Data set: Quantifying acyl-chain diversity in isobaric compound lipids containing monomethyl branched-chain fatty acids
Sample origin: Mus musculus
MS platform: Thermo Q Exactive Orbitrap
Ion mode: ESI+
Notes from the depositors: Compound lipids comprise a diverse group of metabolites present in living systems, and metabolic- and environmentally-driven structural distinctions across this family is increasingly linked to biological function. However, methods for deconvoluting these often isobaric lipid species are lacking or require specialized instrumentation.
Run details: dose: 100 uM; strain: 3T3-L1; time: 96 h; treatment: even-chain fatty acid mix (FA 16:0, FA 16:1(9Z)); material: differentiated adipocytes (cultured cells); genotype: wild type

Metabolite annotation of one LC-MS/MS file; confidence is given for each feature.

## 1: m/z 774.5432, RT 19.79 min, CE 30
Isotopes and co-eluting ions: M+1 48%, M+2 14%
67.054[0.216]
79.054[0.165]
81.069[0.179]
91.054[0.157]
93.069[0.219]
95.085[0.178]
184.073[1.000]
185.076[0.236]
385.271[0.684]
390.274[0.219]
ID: Ion formula C45H77NO7P+; adduct and structure open. Confidence 0.99.
Peak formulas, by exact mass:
- 67.054 C5H7+
- 79.054 C6H7+
- 81.069 C6H9+
- 91.054 C7H7+
- 93.069 C7H9+
- 95.085 C7H11+
- 184.073 C5H15NO4P+
- 385.271 C18H42O6P+
- 390.274 C24H38O4+•

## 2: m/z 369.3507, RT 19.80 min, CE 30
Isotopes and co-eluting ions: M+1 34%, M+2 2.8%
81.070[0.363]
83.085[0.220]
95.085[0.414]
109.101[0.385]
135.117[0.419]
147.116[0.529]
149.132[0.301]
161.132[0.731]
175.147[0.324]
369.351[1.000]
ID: Ion formula C27H45+; adduct and structure open. Confidence 1.00.
Peak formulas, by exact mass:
- 81.070 C6H9+
- 83.085 C6H11+
- 95.085 C7H11+
- 109.101 C8H13+
- 135.117 C10H15+
- 147.116 C11H15+
- 149.132 C11H17+
- 161.132 C12H17+
- 175.147 C13H19+
- 369.351 precursor

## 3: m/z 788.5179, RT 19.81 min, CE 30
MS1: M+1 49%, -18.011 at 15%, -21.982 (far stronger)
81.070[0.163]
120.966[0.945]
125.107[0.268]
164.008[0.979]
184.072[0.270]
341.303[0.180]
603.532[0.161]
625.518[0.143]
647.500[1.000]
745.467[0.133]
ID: Ion formula C43H76NNaO8P+; adduct and structure open. Likely class: Glycerophospholipids. This ion alone may not settle the call. Confidence 0.98.
Peak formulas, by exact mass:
- 81.070 C6H9+
- 164.008 C2H8NNaO4P+
- 341.303 C21H41O3+
- 625.518 C41H69O4+

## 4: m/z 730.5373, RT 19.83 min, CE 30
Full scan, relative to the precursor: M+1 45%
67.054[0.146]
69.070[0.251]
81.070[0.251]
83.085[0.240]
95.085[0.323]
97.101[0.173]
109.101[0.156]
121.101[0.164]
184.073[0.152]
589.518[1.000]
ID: Ion formula C40H77NO8P+; adduct and structure open. Likely class: Glycerophospholipids. Confidence 1.00.
Peak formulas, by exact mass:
- 67.054 C5H7+
- 69.070 C5H9+
- 81.070 C6H9+
- 83.085 C6H11+
- 95.085 C7H11+
- 97.101 C7H13+
- 109.101 C8H13+
- 121.101 C9H13+
- 184.073 C5H15NO4P+
- 589.518 C38H69O4+

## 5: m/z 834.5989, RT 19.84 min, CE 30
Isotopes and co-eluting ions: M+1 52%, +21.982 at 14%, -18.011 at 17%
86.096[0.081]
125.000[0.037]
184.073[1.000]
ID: Lipid PC 40:6 (C48H84NO8P, [M+H]+); chains and positions are not fixed. Confidence 0.98.
Peak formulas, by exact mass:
- 86.096 C5H12N+
- 184.073 C5H15NO4P+

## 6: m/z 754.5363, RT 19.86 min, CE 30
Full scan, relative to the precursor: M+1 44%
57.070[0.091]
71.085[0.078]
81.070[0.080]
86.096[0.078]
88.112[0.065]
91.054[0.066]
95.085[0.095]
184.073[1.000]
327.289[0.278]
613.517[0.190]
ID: Ion formula C42H77NO8P+; adduct and structure open. Likely class: Glycerophospholipids. Confidence 1.00.
Peak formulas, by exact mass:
- 57.070 C4H9+
- 71.085 C5H11+
- 81.070 C6H9+
- 86.096 C5H12N+
- 88.112 C5H14N+
- 91.054 C7H7+
- 95.085 C7H11+
- 184.073 C5H15NO4P+
- 327.289 C20H39O3+
- 613.517 C40H69O4+

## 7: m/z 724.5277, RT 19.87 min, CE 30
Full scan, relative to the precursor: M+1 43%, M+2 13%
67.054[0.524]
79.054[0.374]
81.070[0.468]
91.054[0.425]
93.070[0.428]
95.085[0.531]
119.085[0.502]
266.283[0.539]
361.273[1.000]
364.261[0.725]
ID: Ion formula C41H75NO7P+; adduct and structure open. Confidence 1.00.
Peak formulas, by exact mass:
- 67.054 C5H7+
- 79.054 C6H7+
- 81.070 C6H9+
- 91.054 C7H7+
- 93.070 C7H9+
- 95.085 C7H11+
- 119.085 C9H11+
- 266.283 C18H36N+
- 361.273 C23H37O3+
- 364.261 C18H39NO4P+

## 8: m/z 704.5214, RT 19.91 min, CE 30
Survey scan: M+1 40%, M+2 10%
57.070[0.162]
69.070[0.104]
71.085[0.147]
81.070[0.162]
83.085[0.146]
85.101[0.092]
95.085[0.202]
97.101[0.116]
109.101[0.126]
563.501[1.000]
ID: phosphatidylethanolamine; PE 33:1; C38H74NO8P; [M+H]+.
Peak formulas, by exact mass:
- 57.070 C4H9+
- 69.070 C5H9+
- 71.085 C5H11+
- 81.070 C6H9+
- 83.085 C6H11+
- 85.101 C6H13+
- 95.085 C7H11+
- 97.101 C7H13+
- 109.101 C8H13+
- 563.501 C36H67O4+
